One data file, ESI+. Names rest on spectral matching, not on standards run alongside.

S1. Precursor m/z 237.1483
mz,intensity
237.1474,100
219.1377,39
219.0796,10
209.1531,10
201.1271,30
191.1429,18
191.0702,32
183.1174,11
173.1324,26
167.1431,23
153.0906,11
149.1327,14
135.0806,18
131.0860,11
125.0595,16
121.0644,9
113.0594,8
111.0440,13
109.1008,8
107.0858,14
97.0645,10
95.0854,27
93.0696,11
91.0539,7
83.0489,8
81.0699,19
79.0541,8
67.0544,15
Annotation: Composition C14H21O3+; not identified further. Estimated probability 0.99. Elutes at 639 s.
Fragment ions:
  m/z 67.0544 C5H7+
  m/z 79.0541 C6H7+
  m/z 81.0699 C6H9+
  m/z 83.0489 C5H7O+
  m/z 91.0539 C7H7+
  m/z 93.0696 C7H9+
  m/z 95.0854 C7H11+
  m/z 97.0645 C6H9O+
  m/z 107.0858 C8H11+
  m/z 109.1008 C8H13+
  m/z 111.0440 C6H7O2+
  m/z 113.0594 C6H9O2+
  m/z 121.0644 C8H9O+
  m/z 125.0595 C7H9O2+
  m/z 131.0860 C10H11+
  m/z 135.0806 C9H11O+
  m/z 149.1327 C11H17+ (C3H4O3 lost)
  m/z 153.0906 C9H13O2+ (C5H8O lost)
  m/z 167.1431 C11H19O+ (C3H2O2 lost)
  m/z 173.1324 C13H17+ (CH2O2 + H2O lost)
  m/z 183.1174 C14H15+ (3 H2O lost)
  m/z 191.1429 C13H19O+ (CH2O2 lost)
  m/z 201.1271 C14H17O+ (2 H2O lost)
  m/z 209.1531 C13H21O2+ (CO lost)
  m/z 219.1377 C14H19O2+ (H2O lost)
  m/z 237.1474 C14H21O3+ precursor

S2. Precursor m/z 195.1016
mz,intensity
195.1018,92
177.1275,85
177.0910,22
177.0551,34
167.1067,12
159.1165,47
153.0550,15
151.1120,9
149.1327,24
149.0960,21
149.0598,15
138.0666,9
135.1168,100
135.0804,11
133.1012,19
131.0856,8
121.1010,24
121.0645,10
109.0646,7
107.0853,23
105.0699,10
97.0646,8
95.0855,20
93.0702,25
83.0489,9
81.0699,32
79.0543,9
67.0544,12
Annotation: Composition C11H15O3+; not identified further. Estimated probability 1.00. Elutes at 642 s.
Fragment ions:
  m/z 67.0544 C5H7+
  m/z 79.0543 C6H7+
  m/z 81.0699 C6H9+
  m/z 83.0489 C5H7O+
  m/z 93.0702 C7H9+
  m/z 95.0855 C7H11+
  m/z 97.0646 C6H9O+ (C5H6O2 lost)
  m/z 105.0699 C8H9+ (C3H6O3 lost)
  m/z 107.0853 C8H11+ (C3H4O3 lost)
  m/z 109.0646 C7H9O+ (C4H6O2 lost)
  m/z 121.0645 C8H9O+ (C3H6O2 lost)
  m/z 121.1010 C9H13+ (C2H2O3 lost)
  m/z 131.0856 C10H11+ (CH2O2 + H2O lost)
  m/z 133.1012 C10H13+ (CH2O3 lost)
  m/z 135.0804 C9H11O+ (C2H4O2 lost)
  m/z 149.0598 C9H9O2+ (C2H6O lost)
  m/z 149.0960 C10H13O+ (CH2O2 lost)
  m/z 151.1120 C10H15O+ (CO2 lost)
  m/z 153.0550 C8H9O3+ (C3H6 lost)
  m/z 167.1067 C10H15O2+ (CO lost)
  m/z 177.0910 C11H13O2+ (H2O lost)
  m/z 195.1018 C11H15O3+ precursor

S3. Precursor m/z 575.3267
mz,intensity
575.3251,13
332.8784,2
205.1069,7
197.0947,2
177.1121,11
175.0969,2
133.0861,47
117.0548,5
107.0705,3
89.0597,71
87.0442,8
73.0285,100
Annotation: Composition C25H51O14+; not identified further. Class: Carboxylic acids and derivatives. Estimated probability 0.95. Elutes at 645 s.
Fragment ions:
  m/z 73.0285 C3H5O2+
  m/z 87.0442 C4H7O2+
  m/z 89.0597 C4H9O2+
  m/z 117.0548 C5H9O3+
  m/z 133.0861 C6H13O3+
  m/z 177.1121 C8H17O4+
  m/z 205.1069 C9H17O5+
  m/z 575.3251 C25H51O14+ precursor

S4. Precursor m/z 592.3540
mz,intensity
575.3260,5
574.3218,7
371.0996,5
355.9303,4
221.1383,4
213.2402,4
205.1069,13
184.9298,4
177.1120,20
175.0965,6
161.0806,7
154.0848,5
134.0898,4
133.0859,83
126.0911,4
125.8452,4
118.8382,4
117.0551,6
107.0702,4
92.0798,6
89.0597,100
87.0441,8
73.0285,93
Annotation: Ion C25H54NO14+, likely [M+NH4]+ of C25H50O14; structure open. Class: Carboxylic acids and derivatives. Estimated probability 0.97. Elutes at 646 s.
Fragment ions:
  m/z 73.0285 C3H5O2+
  m/z 87.0441 C4H7O2+
  m/z 89.0597 C4H9O2+
  m/z 117.0551 C5H9O3+
  m/z 133.0859 C6H13O3+
  m/z 161.0806 C7H13O4+
  m/z 175.0965 C8H15O4+
  m/z 177.1120 C8H17O4+
  m/z 205.1069 C9H17O5+
  m/z 221.1383 C10H21O5+
  m/z 575.3260 C25H51O14+ (NH3 lost)
Possible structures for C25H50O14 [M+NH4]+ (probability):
  O=COCCOCCOCCOCCOCCOCCOCCOCCOCCOCCOCCOCCO (in silico) (0.19)
  COC(=O)COCCOCCOCCOCCOCCOCCOCCOCCOCCOCCOCCO (0.05)
  O=C(O)CCOCCOCCOCCOCCOCCOCCOCCOCCOCCOCCOCCO (0.04)
  not listed (0.72)

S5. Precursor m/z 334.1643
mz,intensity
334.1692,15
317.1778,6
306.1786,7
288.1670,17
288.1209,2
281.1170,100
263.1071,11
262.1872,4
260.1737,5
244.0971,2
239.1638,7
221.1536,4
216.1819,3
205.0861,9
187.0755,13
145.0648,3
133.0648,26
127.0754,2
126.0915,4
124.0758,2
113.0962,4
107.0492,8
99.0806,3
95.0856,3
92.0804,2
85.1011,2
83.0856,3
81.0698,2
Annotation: Ion C18H24NO5+, likely [M+NH4]+ of C18H20O5; structure open. Estimated probability 0.95. Elutes at 646 s.
Fragment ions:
  m/z 107.0492 C7H7O+
  m/z 133.0648 C9H9O+
  m/z 187.0755 C12H11O2+
  m/z 205.0861 C12H13O3+
  m/z 221.1536 C14H21O2+
  m/z 263.1071 C18H15O2+ (H9NO3 lost)
  m/z 281.1170 C18H17O3+ (2 H2O + NH3 lost)

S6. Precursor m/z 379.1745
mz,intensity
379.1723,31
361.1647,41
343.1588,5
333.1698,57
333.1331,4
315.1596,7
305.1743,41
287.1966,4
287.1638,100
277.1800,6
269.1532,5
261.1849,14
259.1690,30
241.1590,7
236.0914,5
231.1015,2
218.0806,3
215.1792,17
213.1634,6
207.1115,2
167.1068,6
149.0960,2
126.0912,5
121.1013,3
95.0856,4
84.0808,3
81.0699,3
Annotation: Ion C20H27O7+, likely [M+H]+ of C20H26O7; structure open. Estimated probability 0.85. Elutes at 648 s.
Fragment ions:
  m/z 167.1068 C10H15O2+
  m/z 213.1634 C16H21+
  m/z 215.1792 C16H23+
  m/z 241.1590 C17H21O+
  m/z 259.1690 C17H23O2+
  m/z 261.1849 C17H25O2+
  m/z 269.1532 C18H21O2+
  m/z 277.1800 C17H25O3+
  m/z 287.1638 C18H23O3+ (C2H4O4 lost)
  m/z 305.1743 C18H25O4+ (C2H2O3 lost)
  m/z 315.1596 C19H23O4+ (CH2O2 + H2O lost)
  m/z 333.1698 C19H25O5+ (CH2O2 lost)
  m/z 361.1647 C20H25O6+ (H2O lost)
  m/z 379.1723 C20H27O7+ precursor
Possible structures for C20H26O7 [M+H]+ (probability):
  gibberellin A17, C=C1CC23CC1(O)CCC2C1(C(=O)O)CCCC(C)(C(=O)O)C1C3C(=O)O (0.08)
  Viburspiran, CCCCCC1C2C(=O)OC(=O)C23CCC12C(=O)OC(=O)C2CC(C)C3O (0.08)
  not listed (0.84)

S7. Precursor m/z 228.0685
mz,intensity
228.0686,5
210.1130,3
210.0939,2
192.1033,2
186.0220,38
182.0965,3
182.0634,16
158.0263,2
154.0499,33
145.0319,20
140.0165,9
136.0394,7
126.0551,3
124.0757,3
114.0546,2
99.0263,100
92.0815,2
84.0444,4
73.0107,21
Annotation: Composition C10H14NO3S+; not identified further. Class: Carboxylic acids and derivatives. Estimated probability 0.95. Elutes at 648 s.
Fragment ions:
  m/z 73.0107 C3H5S+
  m/z 84.0444 C4H6NO+
  m/z 99.0263 C5H7S+
  m/z 136.0394 C7H6NO2+ (C3H8OS lost)
  m/z 140.0165 C6H6NOS+ (C4H8O2 lost)
  m/z 145.0319 C6H9O2S+ (C4H5NO lost)
  m/z 154.0499 C7H8NO3+ (C3H6S lost)
  m/z 182.0634 C9H12NOS+ (CH2O2 lost)
  m/z 186.0220 C7H8NO3S+ (C3H6 lost)
  m/z 228.0686 C10H14NO3S+ precursor

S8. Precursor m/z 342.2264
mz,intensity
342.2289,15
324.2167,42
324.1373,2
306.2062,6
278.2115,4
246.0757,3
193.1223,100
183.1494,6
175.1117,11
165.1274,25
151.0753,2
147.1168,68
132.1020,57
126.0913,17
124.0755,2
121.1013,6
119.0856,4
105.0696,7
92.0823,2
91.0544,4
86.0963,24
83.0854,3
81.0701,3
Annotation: Ion C18H32NO5+, likely [M+H]+ of C18H31NO5; structure open. Class: Carboxylic acids and derivatives. Estimated probability 0.94. Elutes at 648 s.
Fragment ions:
  m/z 86.0963 C5H12N+
  m/z 105.0696 C8H9+
  m/z 119.0856 C9H11+
  m/z 121.1013 C9H13+
  m/z 126.0913 C7H12NO+
  m/z 132.1020 C6H14NO2+
  m/z 147.1168 C11H15+
  m/z 165.1274 C11H17O+
  m/z 175.1117 C12H15O+
  m/z 193.1223 C12H17O2+
  m/z 278.2115 C17H28NO2+ (CH2O2 + H2O lost)
  m/z 306.2062 C18H28NO3+ (2 H2O lost)
  m/z 324.2167 C18H30NO4+ (H2O lost)
  m/z 342.2289 C18H32NO5+ precursor

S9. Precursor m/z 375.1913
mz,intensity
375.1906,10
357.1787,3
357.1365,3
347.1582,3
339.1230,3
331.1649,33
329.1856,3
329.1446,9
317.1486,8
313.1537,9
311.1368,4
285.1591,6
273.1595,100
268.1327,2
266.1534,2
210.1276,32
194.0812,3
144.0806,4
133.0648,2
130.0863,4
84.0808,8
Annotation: Ion C20H27N2O5+, likely [M+H]+ of C20H26N2O5; structure open. Estimated probability 0.89. Elutes at 649 s.
Fragment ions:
  m/z 84.0808 C5H10N+
  m/z 130.0863 C6H12NO2+
  m/z 144.0806 C10H10N+
  m/z 210.1276 C15H16N+
  m/z 273.1595 C16H21N2O2+
  m/z 285.1591 C17H21N2O2+ (C3H6O3 lost)
  m/z 313.1537 C18H21N2O3+ (C2H6O2 lost)
  m/z 317.1486 C17H21N2O4+ (C3H6O lost)
  m/z 331.1649 C18H23N2O4+ (C2H4O lost)
  m/z 375.1906 C20H27N2O5+ precursor

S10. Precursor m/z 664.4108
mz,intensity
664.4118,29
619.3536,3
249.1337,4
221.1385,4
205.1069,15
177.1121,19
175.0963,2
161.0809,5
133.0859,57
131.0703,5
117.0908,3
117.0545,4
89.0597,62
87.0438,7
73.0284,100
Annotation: Ion C29H62NO15+, likely [M+NH4]+ of C29H58O15; structure open. Estimated probability 0.96. Elutes at 649 s.
Fragment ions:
  m/z 73.0284 C3H5O2+
  m/z 87.0438 C4H7O2+
  m/z 89.0597 C4H9O2+
  m/z 131.0703 C6H11O3+
  m/z 133.0859 C6H13O3+
  m/z 161.0809 C7H13O4+
  m/z 177.1121 C8H17O4+
  m/z 205.1069 C9H17O5+
  m/z 664.4118 C29H62NO15+ precursor
Possible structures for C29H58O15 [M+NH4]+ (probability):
  CCOC(=O)CCOCCOCCOCCOCCOCCOCCOCCOCCOCCOCCOCCOCCO (0.14)
  CC1(C)OCC(COCOCCOCCOCCOCCOCCOCCOCCOCCOCCOCCOCCO)O1 (0.07)
  OCCOCCOCCOCCOCCOCCOCCOCCOCCOCCOCCOCCOCCOCC1CO1 (0.04)
  not listed (0.75)

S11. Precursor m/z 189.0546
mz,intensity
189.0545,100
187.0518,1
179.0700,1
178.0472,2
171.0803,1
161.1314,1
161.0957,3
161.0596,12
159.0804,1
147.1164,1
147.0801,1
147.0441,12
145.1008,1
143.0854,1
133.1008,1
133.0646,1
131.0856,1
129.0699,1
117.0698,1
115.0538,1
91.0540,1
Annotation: Composition C11H9O3+; not identified further. Estimated probability 0.98. Elutes at 650 s.
Fragment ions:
  m/z 91.0540 C7H7+ (C4H2O3 lost)
  m/z 115.0538 C9H7+ (C2H2O3 lost)
  m/z 117.0698 C9H9+ (C2O3 lost)
  m/z 133.0646 C9H9O+ (C2O2 lost)
  m/z 147.0441 C9H7O2+ (C2H2O lost)
  m/z 161.0596 C10H9O2+ (CO lost)

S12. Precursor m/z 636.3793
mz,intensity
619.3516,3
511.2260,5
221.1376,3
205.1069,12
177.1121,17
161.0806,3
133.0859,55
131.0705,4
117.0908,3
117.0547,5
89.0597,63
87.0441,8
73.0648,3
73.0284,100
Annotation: Ion C27H58NO15+, likely [M+NH4]+ of C27H54O15; structure open. Class: Carboxylic acids and derivatives. Estimated probability 0.98. Elutes at 651 s.
Fragment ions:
  m/z 73.0284 C3H5O2+
  m/z 87.0441 C4H7O2+
  m/z 89.0597 C4H9O2+
  m/z 117.0547 C5H9O3+
  m/z 133.0859 C6H13O3+
  m/z 177.1121 C8H17O4+
  m/z 205.1069 C9H17O5+
Possible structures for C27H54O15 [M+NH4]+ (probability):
  O=C(O)CCOCCOCCOCCOCCOCCOCCOCCOCCOCCOCCOCCOCCO (0.16)
  O=COCCOCCOCCOCCOCCOCCOCCOCCOCCOCCOCCOCCOCCO (in silico) (0.11)
  COC(=O)COCCOCCOCCOCCOCCOCCOCCOCCOCCOCCOCCOCCO (0.07)
  not listed (0.66)

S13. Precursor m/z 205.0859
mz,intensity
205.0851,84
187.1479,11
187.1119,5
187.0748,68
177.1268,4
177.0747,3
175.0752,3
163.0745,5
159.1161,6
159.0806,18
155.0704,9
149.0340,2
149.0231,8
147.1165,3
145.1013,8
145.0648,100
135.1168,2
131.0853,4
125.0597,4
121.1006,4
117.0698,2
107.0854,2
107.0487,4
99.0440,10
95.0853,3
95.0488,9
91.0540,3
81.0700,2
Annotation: Composition C12H13O3+; not identified further. Estimated probability 1.00. Elutes at 651 s.
Fragment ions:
  m/z 95.0488 C6H7O+
  m/z 99.0440 C5H7O2+
  m/z 131.0853 C10H11+ (C2H2O3 lost)
  m/z 145.0648 C10H9O+ (C2H4O2 lost)
  m/z 149.0231 C8H5O3+ (C4H8 lost)
  m/z 155.0704 C8H11O3+ (C4H2 lost)
  m/z 159.0806 C11H11O+ (CH2O2 lost)
  m/z 163.0745 C10H11O2+ (C2H2O lost)
  m/z 187.0748 C12H11O2+ (H2O lost)
  m/z 205.0851 C12H13O3+ precursor

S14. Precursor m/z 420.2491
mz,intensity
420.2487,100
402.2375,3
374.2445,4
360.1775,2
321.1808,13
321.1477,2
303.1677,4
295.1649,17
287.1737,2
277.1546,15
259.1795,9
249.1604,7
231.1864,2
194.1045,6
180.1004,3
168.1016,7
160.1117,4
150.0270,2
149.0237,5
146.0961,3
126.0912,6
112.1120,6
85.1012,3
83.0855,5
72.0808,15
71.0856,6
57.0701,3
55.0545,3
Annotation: Composition C22H34N3O5+; not identified further. Estimated probability 0.99. Elutes at 651 s.
Fragment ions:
  m/z 55.0545 C4H7+
  m/z 57.0701 C4H9+
  m/z 71.0856 C5H11+
  m/z 72.0808 C4H10N+
  m/z 83.0855 C6H11+
  m/z 85.1012 C6H13+
  m/z 112.1120 C7H14N+
  m/z 126.0912 C7H12NO+
  m/z 146.0961 C10H12N+
  m/z 149.0237 C8H5O3+
  m/z 160.1117 C11H14N+
  m/z 168.1016 C9H14NO2+
  m/z 194.1045 C10H14N2O2+•
  m/z 231.1864 C15H23N2+
  m/z 249.1604 C14H21N2O2+
  m/z 259.1795 C16H23N2O+
  m/z 277.1546 C15H21N2O3+
  m/z 295.1649 C15H23N2O4+
  m/z 321.1808 C17H25N2O4+ (C5H9NO lost)
  m/z 374.2445 C21H32N3O3+ (CH2O2 lost)
  m/z 402.2375 C22H32N3O4+ (H2O lost)
  m/z 420.2487 C22H34N3O5+ precursor

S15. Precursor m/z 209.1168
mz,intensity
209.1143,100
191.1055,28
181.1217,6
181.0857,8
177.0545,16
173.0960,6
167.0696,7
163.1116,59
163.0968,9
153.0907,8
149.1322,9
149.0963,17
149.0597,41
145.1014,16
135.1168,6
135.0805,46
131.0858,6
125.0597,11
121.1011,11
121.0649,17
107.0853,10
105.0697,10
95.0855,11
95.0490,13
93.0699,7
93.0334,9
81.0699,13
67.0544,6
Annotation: Unknown. Elutes at 652 s.

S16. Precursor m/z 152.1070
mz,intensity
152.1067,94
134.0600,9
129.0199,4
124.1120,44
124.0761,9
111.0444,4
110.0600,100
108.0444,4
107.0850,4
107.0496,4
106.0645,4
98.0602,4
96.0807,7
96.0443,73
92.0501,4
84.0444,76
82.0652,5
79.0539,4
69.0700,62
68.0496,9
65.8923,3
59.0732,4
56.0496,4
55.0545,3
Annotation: Composition C9H14NO+; not identified further. Estimated probability 0.95. Elutes at 652 s.
Fragment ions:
  m/z 68.0496 C4H6N+ (C5H8O lost)
  m/z 69.0700 C5H9+ (C4H5NO lost)
  m/z 82.0652 C5H8N+ (C4H6O lost)
  m/z 84.0444 C4H6NO+ (C5H8 lost)
  m/z 96.0443 C5H6NO+ (C4H8 lost)
  m/z 96.0807 C6H10N+ (C3H4O lost)
  m/z 107.0496 C7H7O+ (C2H7N lost)
  m/z 108.0444 C6H6NO+ (C3H8 lost)
  m/z 110.0600 C6H8NO+ (C3H6 lost)
  m/z 124.0761 C7H10NO+ (C2H4 lost)
  m/z 124.1120 C8H14N+ (CO lost)
  m/z 152.1067 C9H14NO+ precursor

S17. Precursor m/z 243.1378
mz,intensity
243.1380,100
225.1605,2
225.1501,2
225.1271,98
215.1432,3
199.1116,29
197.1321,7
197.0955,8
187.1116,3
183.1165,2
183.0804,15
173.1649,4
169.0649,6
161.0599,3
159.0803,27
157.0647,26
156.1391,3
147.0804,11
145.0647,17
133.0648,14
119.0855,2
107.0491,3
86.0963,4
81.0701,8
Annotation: Composition C16H19O2+; not identified further. Estimated probability 1.00. Elutes at 654 s.
Fragment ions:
  m/z 81.0701 C6H9+
  m/z 133.0648 C9H9O+
  m/z 145.0647 C10H9O+ (C6H10O lost)
  m/z 147.0804 C10H11O+ (C6H8O lost)
  m/z 157.0647 C11H9O+ (C5H10O lost)
  m/z 159.0803 C11H11O+ (C5H8O lost)
  m/z 169.0649 C12H9O+ (C4H10O lost)
  m/z 183.0804 C13H11O+ (C3H8O lost)
  m/z 197.0955 C14H13O+ (C2H6O lost)
  m/z 197.1321 C15H17+ (CH2O2 lost)
  m/z 199.1116 C14H15O+ (C2H4O lost)
  m/z 225.1271 C16H17O+ (H2O lost)
  m/z 243.1380 C16H19O2+ precursor

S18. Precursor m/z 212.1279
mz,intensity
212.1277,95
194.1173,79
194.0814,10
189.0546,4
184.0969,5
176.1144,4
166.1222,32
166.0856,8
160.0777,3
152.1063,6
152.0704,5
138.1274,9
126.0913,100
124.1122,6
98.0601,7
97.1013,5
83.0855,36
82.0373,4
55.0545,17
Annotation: Composition C11H18NO3+; not identified further. Estimated probability 0.99. Elutes at 656 s.
Fragment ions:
  m/z 55.0545 C4H7+
  m/z 83.0855 C6H11+
  m/z 97.1013 C7H13+
  m/z 98.0601 C5H8NO+
  m/z 124.1122 C8H14N+ (C3H4O3 lost)
  m/z 126.0913 C7H12NO+ (C4H6O2 lost)
  m/z 138.1274 C9H16N+ (C2H2O3 lost)
  m/z 152.0704 C8H10NO2+ (C3H8O lost)
  m/z 152.1063 C9H14NO+ (C2H4O2 lost)
  m/z 166.0856 C9H12NO2+ (C2H6O lost)
  m/z 166.1222 C10H16NO+ (CH2O2 lost)
  m/z 184.0969 C9H14NO3+ (C2H4 lost)
  m/z 194.1173 C11H16NO2+ (H2O lost)
  m/z 212.1277 C11H18NO3+ precursor

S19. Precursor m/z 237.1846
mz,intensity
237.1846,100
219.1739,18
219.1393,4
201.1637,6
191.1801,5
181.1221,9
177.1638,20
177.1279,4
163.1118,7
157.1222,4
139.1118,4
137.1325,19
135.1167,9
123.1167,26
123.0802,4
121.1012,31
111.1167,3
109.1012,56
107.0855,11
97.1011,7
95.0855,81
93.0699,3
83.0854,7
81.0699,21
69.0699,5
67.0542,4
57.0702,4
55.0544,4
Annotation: Composition C15H25O2+; not identified further. Estimated probability 1.00. Elutes at 657 s.
Fragment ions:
  m/z 55.0544 C4H7+
  m/z 57.0702 C4H9+
  m/z 67.0542 C5H7+
  m/z 69.0699 C5H9+
  m/z 81.0699 C6H9+
  m/z 83.0854 C6H11+
  m/z 95.0855 C7H11+
  m/z 97.1011 C7H13+
  m/z 107.0855 C8H11+
  m/z 109.1012 C8H13+
  m/z 111.1167 C8H15+
  m/z 121.1012 C9H13+
  m/z 123.0802 C8H11O+
  m/z 123.1167 C9H15+
  m/z 135.1167 C10H15+
  m/z 137.1325 C10H17+
  m/z 139.1118 C9H15O+ (C6H10O lost)
  m/z 157.1222 C9H17O2+ (C6H8 lost)
  m/z 163.1118 C11H15O+ (C4H10O lost)
  m/z 177.1279 C12H17O+ (C3H8O lost)
  m/z 177.1638 C13H21+ (C2H4O2 lost)
  m/z 181.1221 C11H17O2+ (C4H8 lost)
  m/z 191.1801 C14H23+ (CH2O2 lost)
  m/z 201.1637 C15H21+ (2 H2O lost)
  m/z 219.1739 C15H23O+ (H2O lost)
  m/z 237.1846 C15H25O2+ precursor

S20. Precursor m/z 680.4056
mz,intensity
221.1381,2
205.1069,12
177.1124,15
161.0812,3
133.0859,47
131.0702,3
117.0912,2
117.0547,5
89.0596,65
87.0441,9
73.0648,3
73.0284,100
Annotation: Ion C29H62NO16+, likely [M+NH4]+ of C29H58O16; structure open. Class: Carboxylic acids and derivatives. Estimated probability 0.91. Elutes at 657 s.
Fragment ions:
  m/z 73.0284 C3H5O2+
  m/z 87.0441 C4H7O2+
  m/z 89.0596 C4H9O2+
  m/z 117.0547 C5H9O3+
  m/z 133.0859 C6H13O3+
  m/z 177.1124 C8H17O4+
  m/z 205.1069 C9H17O5+
Possible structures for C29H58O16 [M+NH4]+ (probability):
  O=COCCOCCOCCOCCOCCOCCOCCOCCOCCOCCOCCOCCOCCOCCO (in silico) (0.18)
  O=C(O)CCOCCOCCOCCOCCOCCOCCOCCOCCOCCOCCOCCOCCOCCO (0.07)
  COC(=O)COCCOCCOCCOCCOCCOCCOCCOCCOCCOCCOCCOCCOCCO (0.04)
  not listed (0.71)

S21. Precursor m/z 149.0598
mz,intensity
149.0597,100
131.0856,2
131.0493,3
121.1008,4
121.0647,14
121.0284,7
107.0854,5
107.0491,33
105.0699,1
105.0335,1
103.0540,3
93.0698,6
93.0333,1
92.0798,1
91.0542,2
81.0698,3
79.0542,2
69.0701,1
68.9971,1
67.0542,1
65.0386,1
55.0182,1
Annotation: Composition C9H9O2+; not identified further. Estimated probability 1.00. Elutes at 658 s.
Fragment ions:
  m/z 68.9971 C3HO2+ (C6H8 lost)
  m/z 79.0542 C6H7+ (C3H2O2 lost)
  m/z 91.0542 C7H7+ (C2H2O2 lost)
  m/z 93.0698 C7H9+ (C2O2 lost)
  m/z 103.0540 C8H7+ (CH2O2 lost)
  m/z 107.0491 C7H7O+ (C2H2O lost)
  m/z 121.0284 C7H5O2+ (C2H4 lost)
  m/z 121.0647 C8H9O+ (CO lost)
  m/z 131.0493 C9H7O+ (H2O lost)
  m/z 149.0597 C9H9O2+ precursor

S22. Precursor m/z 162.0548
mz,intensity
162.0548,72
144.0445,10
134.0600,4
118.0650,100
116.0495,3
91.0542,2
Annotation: Neutral formula C9H7NO2 ([M+H]+); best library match Indole-3-carboxylic acid, SMILES O=C(O)c1c[nH]c2ccccc12. Class: Indoles and derivatives. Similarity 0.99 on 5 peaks. Elutes at 658 s.
Fragment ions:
  m/z 91.0542 C7H7+ (C2HNO2 lost)
  m/z 116.0495 C8H6N+ (CH2O2 lost)
  m/z 118.0650 C8H8N+ (CO2 lost)
  m/z 134.0600 C8H8NO+ (CO lost)
  m/z 144.0445 C9H6NO+ (H2O lost)
  m/z 162.0548 C9H8NO2+ precursor

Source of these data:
Organism: Homo sapiens
This injection: treatment: vegan diet; material: stool; method: LC-MS/MS positive, data-dependent MS2 setting IE1; extract: lyophilized
Data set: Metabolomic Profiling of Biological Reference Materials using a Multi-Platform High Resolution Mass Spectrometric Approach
Keywords: Metabolomics, Biofluid
